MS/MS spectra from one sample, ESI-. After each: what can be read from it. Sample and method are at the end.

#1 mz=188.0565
59.014 = 37 C2H3O2- acetate or sugar cross-ring ion
99.926 = 15
100.077 = 35 C5H10NO-
100.954 = 17
102.056 = 100 C4H8NO2-
128.035 = 80 C5H6NO3- (piece *CC(NC(C)=O)C(=O)O)
144.067 = 34 C6H10NO3-
148.154 = 13
159.894 = 16
170.046 = 33 C7H8NO4-
188.057 = 48 C7H10NO5- precursor
-> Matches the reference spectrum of N-acetyl-dl-glutamic acid. Formula C7H11NO5, ion [M-H]-, structure CC(=O)NC(CCC(=O)O)C(=O)O. (Organic acids and derivatives > Carboxylic acids and derivatives). It comes off at 7.6 min. Energy setting: 57.

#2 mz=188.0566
59.014 = 42 C2H3O2-
99.926 = 43
100.077 = 21 C5H10NO-
102.056 = 100 C4H8NO2-
115.921 = 14
120.013 = 14
128.035 = 89 C5H6NO3-
143.899 = 39
144.067 = 26 C6H10NO3-
144.898 = 34
159.894 = 34
160.893 = 31
170.046 = 31 C7H8NO4-
188.057 = 50 C7H10NO5- precursor
-> Ion formula C7H10NO5-; adduct and structure open. Class: Carboxylic acids and derivatives. It comes off at 7.7 min. Energy setting: 57.

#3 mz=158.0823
98.060 = 5 C5H8NO-
99.926 = 15
114.092 = 21 C6H12NO-
130.088 = 6 C6H12NO2-
158.082 = 100 C7H12NO3- precursor
-> Ion formula C7H12NO3-; adduct and structure open. It comes off at 7.7 min. Energy setting: 57.

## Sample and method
Source given for the study: Eggerthella lenta
Mass spectrometer: Thermo Q Exactive HF hybrid Orbitrap
This injection: material: Bacterial culture supernatant; time: 44; sample: R_2243_TP3i_1; time point: TP3; arg group: R; chromatography: HILIC; ACQUITY UPLC BEH Amide (150 x 2.1mm,1.7um)
Data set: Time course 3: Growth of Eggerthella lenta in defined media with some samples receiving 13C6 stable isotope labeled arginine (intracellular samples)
